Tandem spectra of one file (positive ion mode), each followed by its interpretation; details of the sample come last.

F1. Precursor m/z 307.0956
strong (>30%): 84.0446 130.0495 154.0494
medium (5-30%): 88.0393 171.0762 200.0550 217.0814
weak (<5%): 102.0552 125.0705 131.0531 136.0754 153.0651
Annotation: Assigned ions: 130.0495 C5H8NO3+, 84.0446 C4H6NO+. The ion is C11H19N2O6S+. Likely class: Carboxylic acids and derivatives. (p = 0.99). Retention 0.3 min.
Possible structures for C11H18N2O6S [M+H]+ (probability): Glutamyl-S-(C3H5)-Cysteine sulfoxide, CC=C[S+]([O-])CC(NC(=O)CCC(N)C(=O)O)C(=O)O (0.26); other (0.74)

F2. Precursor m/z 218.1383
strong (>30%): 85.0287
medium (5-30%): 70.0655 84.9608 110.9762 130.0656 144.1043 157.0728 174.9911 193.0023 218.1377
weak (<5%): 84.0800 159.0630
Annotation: Fragments: 130.0656 C9H8N+, 85.0287 C4H5O2+, 84.0800 C5H10N+, 70.0655 C4H8N+. The ion is C10H20NO4+. (p = 1.00). Retention 0.5 min.

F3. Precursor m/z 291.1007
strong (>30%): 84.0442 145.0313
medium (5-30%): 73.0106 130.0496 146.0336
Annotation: Main product ions: 145.0313 C6H9O2S+, 84.0442 C4H6NO+. Level 3: C11H18N2O5S | [M+H]+ | Glutamyl-S-allylcysteine or isomer | C=CCSCC(NC(=O)CCC(N)C(=O)O)C(=O)O. Retention 1.3 min.

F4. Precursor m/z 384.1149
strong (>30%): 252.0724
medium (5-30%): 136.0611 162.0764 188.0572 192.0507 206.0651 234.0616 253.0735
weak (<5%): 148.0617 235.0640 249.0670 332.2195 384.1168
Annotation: The precursor loses C5H8O4 (an anhydropentose) to 252.0724. S-N6-succinyladenosine, C14H17N5O8, [M+H]+, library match (level 2). SMILES O=C(O)CC(Nc1ncnc2c1ncn2C1OC(CO)C(O)C1O)C(=O)O. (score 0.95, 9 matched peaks). Retention 1.4 min.

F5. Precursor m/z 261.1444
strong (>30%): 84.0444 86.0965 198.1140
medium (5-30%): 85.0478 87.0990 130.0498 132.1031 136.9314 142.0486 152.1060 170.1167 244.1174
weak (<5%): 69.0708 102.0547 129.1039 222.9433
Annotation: Marker ions: 86.0965 leucine/isoleucine immonium. Neutral formula C11H20N2O5 ([M+H]+); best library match gamma-Glutamylleucine, SMILES CC(C)CC(NC(=O)CCC(N)C(=O)O)C(=O)O. Regioisomers cannot be ruled out by MS2. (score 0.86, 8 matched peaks). Retention 1.5 min.

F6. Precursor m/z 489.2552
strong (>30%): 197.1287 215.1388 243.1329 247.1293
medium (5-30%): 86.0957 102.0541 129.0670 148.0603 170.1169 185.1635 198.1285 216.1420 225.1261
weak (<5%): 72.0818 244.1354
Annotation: The ion is C21H37N4O9+. (p = 1.00). Retention 3.0 min.

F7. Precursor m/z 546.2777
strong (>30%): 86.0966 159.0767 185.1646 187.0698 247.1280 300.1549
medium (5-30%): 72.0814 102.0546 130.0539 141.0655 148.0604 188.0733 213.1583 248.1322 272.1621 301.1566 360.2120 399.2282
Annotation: Fragments: 300.1549 C13H22N3O5+, 247.1280 C10H19N2O5+, 185.1646 C10H21N2O+, 159.0767 C6H11N2O3+, 148.0604 C5H10NO4+, 86.0966 C5H12N+. Ion C23H40N5O10+, likely [M+H]+ of C23H39N5O10; structure open. (p = 1.00). Retention 3.2 min.

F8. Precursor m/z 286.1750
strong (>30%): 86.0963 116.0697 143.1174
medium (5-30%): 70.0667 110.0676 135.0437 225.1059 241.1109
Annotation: Ion C13H24N3O4+, likely [M+H]+ of C13H23N3O4; structure open. Likely class: Carboxylic acids and derivatives. (p = 0.95). Retention 3.2 min.
Possible structures for C13H23N3O4 [M+H]+ (probability): Ala-Val-Pro, CC(N)C(=O)NC(C(=O)N1CCCC1C(=O)O)C(C)C (0.51); Val-Ala-Pro, CC(NC(=O)C(N)C(C)C)C(=O)N1CCCC1C(=O)O (0.04); CC(C)CC(N)C(=O)NCC(=O)N1CCCC1C(=O)O (0.04); other (0.41)

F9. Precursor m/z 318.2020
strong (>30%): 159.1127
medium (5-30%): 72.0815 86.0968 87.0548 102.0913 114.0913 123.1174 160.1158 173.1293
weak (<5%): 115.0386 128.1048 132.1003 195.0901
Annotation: Ion C14H28N3O5+, likely [M+H]+ of C14H27N3O5; structure open. Likely class: Carboxylic acids and derivatives. (p = 0.99). Retention 3.2 min.
Possible structures for C14H27N3O5 [M+H]+ (probability): Ser-Val-Leu, CC(C)CC(NC(=O)C(NC(=O)C(N)CO)C(C)C)C(=O)O (0.14); Ser-Val-Ile, CCC(C)C(NC(=O)C(NC(=O)C(N)CO)C(C)C)C(=O)O (0.07); other (0.79)

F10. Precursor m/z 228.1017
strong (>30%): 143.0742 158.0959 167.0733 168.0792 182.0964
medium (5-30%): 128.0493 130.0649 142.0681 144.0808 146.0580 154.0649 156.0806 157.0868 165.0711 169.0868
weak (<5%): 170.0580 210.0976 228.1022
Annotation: Peaks explained: 182.0964 C13H12N+, 158.0959 C11H12N+, 156.0806 C11H10N+, 154.0649 C11H8N+, 144.0808 C10H10N+, 130.0649 C9H8N+. The ion is C14H14NO2+. (p = 0.99). Retention 3.3 min.

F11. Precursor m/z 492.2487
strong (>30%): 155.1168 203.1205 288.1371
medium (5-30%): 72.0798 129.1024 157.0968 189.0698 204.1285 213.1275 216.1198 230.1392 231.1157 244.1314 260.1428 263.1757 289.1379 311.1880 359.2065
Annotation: Fragments: 288.1371 C12H22N3O3S+, 203.1205 C9H19N2OS+, 155.1168 C8H15N2O+. Ion C20H38N5O7S+, likely [M+H]+ of C20H37N5O7S; structure open. (p = 0.96). Retention 3.3 min.
Possible structures for C20H37N5O7S [M+H]+ (probability): CSCCC(NC(=O)C(N)C(C)C)C(=O)NCC(=O)NC(C(=O)NC(CO)C(=O)O)C(C)C (in silico) (0.15); other (0.85)

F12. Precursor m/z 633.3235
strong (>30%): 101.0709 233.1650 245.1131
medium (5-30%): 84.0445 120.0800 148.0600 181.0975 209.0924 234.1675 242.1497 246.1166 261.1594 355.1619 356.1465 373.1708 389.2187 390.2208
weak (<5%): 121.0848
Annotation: Fragment formulas: 261.1594 C15H21N2O2+, 245.1131 C10H17N2O5+, 233.1650 C14H21N2O+, 101.0709 C4H9N2O+. Ion C30H45N6O9+, likely [M+H]+ of C30H44N6O9; structure open. Likely class: Polypeptides. (p = 0.99). Retention 3.6 min.
Possible structures for C30H44N6O9 [M+H]+ (probability): CC(C)CC(NC(=O)C(N)Cc1ccccc1)C(=O)NC(CCC(N)=O)C(=O)N1CCCC1C(=O)NC(CCC(=O)O)C(=O)O (in silico) (0.10); CCC(C)C(NC(=O)C(N)Cc1ccccc1)C(=O)NC(CCC(N)=O)C(=O)N1CCCC1C(=O)NC(CCC(=O)O)C(=O)O (in silico) (0.03); other (0.87)

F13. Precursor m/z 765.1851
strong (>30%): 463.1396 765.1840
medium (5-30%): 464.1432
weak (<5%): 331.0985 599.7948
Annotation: quercetin 3-(2G-xylosylrutinoside), CC1OC(OCC2OC(Oc3c(-c4ccc(O)c(O)c4)oc4cc(O)cc(O)c4c3=O)C(OC3OCC(O)C(O)C3O)C(O)C2O)C(O)C(O)C1O or a close isomer (C32H38O20, [M+Na]+). (p = 0.97). Retention 3.8 min.
Possible structures for C32H38O20 [M+Na]+ (probability): quercetin 3-(2G-xylosylrutinoside), CC1OC(OCC2OC(Oc3c(-c4ccc(O)c(O)c4)oc4cc(O)cc(O)c4c3=O)C(OC3OCC(O)C(O)C3O)C(O)C2O)C(O)C(O)C1O (0.08); CC1OC(OCC2OC(Oc3c(-c4ccc(O)c(O)c4)oc4cc(O)cc(O)c4c3=O)C(OC3OCC(O)(CO)C3O)C(O)C2O)C(O)C(O)C1O (0.07); Helicianeoide B, CC1OC(Oc2c(-c3ccc(O)c(O)c3)oc3cc(O)cc(O)c3c2=O)C(OC2OC(COC3OCC(O)C(O)C3O)C(O)C(O)C2O)C(O)C1O (0.04); CC1OC(OCC2OC(Oc3c(-c4ccc(O)c(O)c4)oc4cc(O)cc(O)c4c3=O)C(O)C(OC3OCC(O)C(O)C3O)C2O)C(O)C(O)C1O (0.03); other (0.78)

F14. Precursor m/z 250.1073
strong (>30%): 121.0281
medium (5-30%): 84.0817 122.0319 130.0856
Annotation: Assigned ions: 130.0856 C6H12NO2+, 121.0281 C7H5O2+. Ion C13H16NO4+, likely [M+H]+ of C13H15NO4; structure open. (p = 0.98). Retention 4.0 min.
Possible structures for C13H15NO4 [M+H]+ (probability): 1-(4-hydroxybenzoyl)piperidine-2-carboxylic acid, O=C(O)C1CCCCN1C(=O)c1ccc(O)cc1 (0.12); 1-(4-hydroxybenzoyl)-2-methylpyrrolidine-2-carboxylic acid, CC1(C(=O)O)CCCN1C(=O)c1ccc(O)cc1 (0.05); other (0.83)

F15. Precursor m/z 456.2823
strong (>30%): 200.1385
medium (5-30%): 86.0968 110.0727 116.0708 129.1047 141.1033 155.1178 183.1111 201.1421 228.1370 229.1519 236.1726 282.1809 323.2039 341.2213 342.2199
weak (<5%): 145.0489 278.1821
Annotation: Fragments: 282.1809 C14H24N3O3+, 278.1821 C10H24N5O4+, 200.1385 C9H18N3O2+, 155.1178 C8H15N2O+, 116.0708 C5H10NO2+, 86.0968 C5H12N+. Ion C21H38N5O6+, likely [M+H]+ of C21H37N5O6; structure open. (p = 0.97). Retention 4.0 min.
Possible structures for C21H37N5O6 [M+H]+ (probability): CC(C)CC(NC(=O)C(N)CC(N)=O)C(=O)NC(CC(C)C)C(=O)N1CCCC1C(=O)O (in silico) (0.05); CCC(C)C(NC(=O)C(N)CC(N)=O)C(=O)NC(CC(C)C)C(=O)N1CCCC1C(=O)O (in silico) (0.04); CCC(C)C(NC(=O)C(CC(C)C)NC(=O)C(N)CC(N)=O)C(=O)N1CCCC1C(=O)O (in silico) (0.03); other (0.88)

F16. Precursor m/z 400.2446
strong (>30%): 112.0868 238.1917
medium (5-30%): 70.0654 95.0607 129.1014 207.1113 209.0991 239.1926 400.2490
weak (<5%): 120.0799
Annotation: Main product ions: 238.1917 C13H24N3O+, 129.1014 C6H13N2O+, 112.0868 C5H10N3+, 95.0607 C5H7N2+. Ion C19H34N3O6+, likely [M+H]+ of C19H33N3O6; structure open. (p = 0.92). Retention 4.1 min.
Possible structures for C19H33N3O6 [M+H]+ (probability): CCCCCCCC(=O)NCCc1cncn1C1OC(CO)C(O)C(O)C1O (in silico) (0.18); other (0.82)

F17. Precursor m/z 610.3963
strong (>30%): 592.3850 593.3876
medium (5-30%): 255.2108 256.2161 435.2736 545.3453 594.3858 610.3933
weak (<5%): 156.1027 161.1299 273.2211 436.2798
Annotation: Fragments: 592.3850 C33H54NO8+, 435.2736 C25H39O6+, 255.2108 C19H27+. Ion C33H56NO9+, likely [M+H]+ of C33H55NO9; structure open. Likely class: Steroids and steroid derivatives. (p = 0.94). Retention 4.2 min.
Possible structures for C33H55NO9 [M+H]+ (probability): CC1C2C(CC3C4CCC5CC(OC6OC(CO)C(O)C(O)C6O)CCC5(C)C4CCC32C)OC12NCC(CO)CC2O (in silico) (0.18); other (0.82)

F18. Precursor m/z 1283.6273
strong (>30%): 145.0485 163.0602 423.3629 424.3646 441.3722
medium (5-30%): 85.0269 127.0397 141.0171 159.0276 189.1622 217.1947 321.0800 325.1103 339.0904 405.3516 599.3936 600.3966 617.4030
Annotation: Main product ions: 423.3629 C30H47O+, 163.0602 C6H11O5+. The ion is C60H99O29+. (p = 0.99). Retention 4.5 min.

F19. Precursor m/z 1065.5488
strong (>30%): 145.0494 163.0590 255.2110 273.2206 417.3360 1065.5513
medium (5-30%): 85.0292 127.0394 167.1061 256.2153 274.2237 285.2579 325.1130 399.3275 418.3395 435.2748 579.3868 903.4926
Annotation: Fragment formulas: 273.2206 C19H29O+, 255.2110 C19H27+, 163.0590 C6H11O5+. Tomatoside A, CC(CCC1(O)OC2CC3C4CCC5CC(OC6OC(CO)C(OC7OC(CO)C(O)C(O)C7OC7OC(CO)C(O)C(O)C7O)C(O)C6O)CCC5(C)C4CCC3(C)C2C1C)COC1OC(CO)C(O)C(O)C1O or a close isomer (C51H86O24, [M+H-H2O]+). Likely class: Steroids and steroid derivatives. (p = 0.97). Retention 4.7 min.

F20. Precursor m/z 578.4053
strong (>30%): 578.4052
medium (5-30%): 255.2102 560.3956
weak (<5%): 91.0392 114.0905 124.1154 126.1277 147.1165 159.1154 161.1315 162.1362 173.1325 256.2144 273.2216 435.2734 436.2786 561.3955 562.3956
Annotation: The ion is C33H56NO7+. Likely class: Steroids and steroid derivatives. (p = 1.00). Retention 4.7 min.

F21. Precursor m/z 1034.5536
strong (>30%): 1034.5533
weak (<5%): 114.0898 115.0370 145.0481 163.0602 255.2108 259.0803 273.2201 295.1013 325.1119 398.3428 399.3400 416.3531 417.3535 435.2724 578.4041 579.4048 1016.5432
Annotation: Assigned ions: 416.3531 C27H46NO2+, 273.2201 C19H29O+. Level 3: C50H83NO21 | [M+H]+ | Tomatine or isomer | CC1CCC2(NC1)OC1CC3C4CCC5CC(OC6OC(CO)C(OC7OC(CO)C(O)C(OC8OCC(O)C(O)C8O)C7OC7OC(CO)C(O)C(O)C7O)C(O)C6O)CCC5(C)C4CCC3(C)C1C2C. Class: Steroids and steroid derivatives. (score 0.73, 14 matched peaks). Retention 4.7 min.

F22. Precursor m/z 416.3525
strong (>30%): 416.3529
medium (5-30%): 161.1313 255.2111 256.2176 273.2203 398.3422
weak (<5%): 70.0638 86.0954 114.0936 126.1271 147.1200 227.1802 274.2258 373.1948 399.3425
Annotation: Fragments: 398.3422 C27H44NO+, 273.2203 C19H29O+, 255.2111 C19H27+, 161.1313 C12H17+, 126.1271 C8H16N+, 86.0954 C5H12N+. The ion is C27H46NO2+. Likely class: Steroids and steroid derivatives. May be an in-source fragment. (p = 1.00). Retention 4.7 min.

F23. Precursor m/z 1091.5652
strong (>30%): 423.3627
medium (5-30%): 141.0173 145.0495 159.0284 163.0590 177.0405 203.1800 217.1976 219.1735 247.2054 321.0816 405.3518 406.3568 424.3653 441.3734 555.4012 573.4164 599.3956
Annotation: Assigned ions: 441.3734 C30H49O2+, 423.3627 C30H47O+, 405.3518 C30H45+, 203.1800 C15H23+, 163.0590 C6H11O5+, 141.0173 C6H5O4+. Ion C53H87O23+, likely [M+H]+ of C53H86O23; structure open. (p = 0.96). Retention 5.0 min.
Possible structures for C53H86O23 [M+H]+ (probability): CC1(C)CC(OC2OCC(O)C(O)C2O)C2(C)CCC3(C)C(=CCC4C5(C)CCC(OC6OC(C(=O)O)C(O)C(O)C6OC6OC(CO)C(O)C(O)C6OC6OC(CO)C(O)C(O)C6O)C(C)(CO)C5CCC43C)C2C1 (in silico) (0.09); CC1(C)CC2C3=CCC4C5(C)CCC(OC6OC(C(=O)O)C(O)C(O)C6OC6OC(CO)C(O)C(O)C6OC6OC(CO)C(O)C(O)C6O)C(C)(CO)C5CCC4(C)C3(C)CCC2(C)CC1OC1OCC(O)C(O)C1O (0.08); other (0.83)

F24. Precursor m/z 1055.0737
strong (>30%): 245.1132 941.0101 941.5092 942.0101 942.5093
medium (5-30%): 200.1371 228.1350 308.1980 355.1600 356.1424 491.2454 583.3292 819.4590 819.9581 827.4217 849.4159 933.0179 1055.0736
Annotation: Unknown. Retention 5.1 min.

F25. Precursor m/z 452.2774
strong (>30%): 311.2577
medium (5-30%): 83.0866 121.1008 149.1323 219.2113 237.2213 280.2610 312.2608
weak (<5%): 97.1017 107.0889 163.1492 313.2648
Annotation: Assigned ions: 311.2577 C19H35O3+, 237.2213 C16H29O+, 149.1323 C11H17+, 121.1008 C9H13+. LPE 16:1, C21H42NO7P, [M+H]+; lysophosphatidylethanolamine by its class-specific fragments. Retention 6.5 min.

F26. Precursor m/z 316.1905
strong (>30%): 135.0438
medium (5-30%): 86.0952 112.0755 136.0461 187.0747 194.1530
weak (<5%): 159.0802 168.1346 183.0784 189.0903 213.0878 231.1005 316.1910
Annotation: Losses: C5H11N (piperidine) to 231.1005. Tentative: piperettine (C19H25NO3, [M+H]+), O=C(CCCCC=Cc1ccc2c(c1)OCO2)N1CCCCC1, or a close isomer. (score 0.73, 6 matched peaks). Retention 6.8 min.

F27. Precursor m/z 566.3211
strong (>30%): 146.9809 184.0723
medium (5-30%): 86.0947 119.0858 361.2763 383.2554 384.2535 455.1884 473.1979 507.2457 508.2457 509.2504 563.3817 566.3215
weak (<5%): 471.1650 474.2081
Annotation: Peaks explained: 507.2457 C25H41NaO7P+, 146.9809 C2H5NaO4P+, 119.0858 C9H11+. The ion is C28H50NNaO7P+. Likely class: Glycerophospholipids. (p = 1.00). Retention 6.8 min.

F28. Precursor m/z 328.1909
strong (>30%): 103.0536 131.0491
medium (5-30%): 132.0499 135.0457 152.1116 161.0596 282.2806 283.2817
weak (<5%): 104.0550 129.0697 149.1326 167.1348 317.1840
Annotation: The ion is C20H26NO3+. Likely class: Benzodioxoles. (p = 1.00). Retention 6.9 min.

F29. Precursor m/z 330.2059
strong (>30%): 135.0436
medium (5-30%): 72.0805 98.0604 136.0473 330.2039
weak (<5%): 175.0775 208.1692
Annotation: Peaks explained: 208.1692 C13H22NO+, 135.0436 C8H7O2+, 98.0604 C5H8NO+, 72.0805 C4H10N+. The ion is C20H28NO3+. (p = 1.00). Retention 7.0 min.

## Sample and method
Source given for the study: food metagenome
Instrument: maXis
Preparation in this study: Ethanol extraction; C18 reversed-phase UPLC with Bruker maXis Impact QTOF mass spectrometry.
Sample metadata: extract: ethanol; material: food; method: C18 RP-UPLC, Bruker maXis Impact QTOF
Dataset: ONR - Human Diet - QTOF
Repository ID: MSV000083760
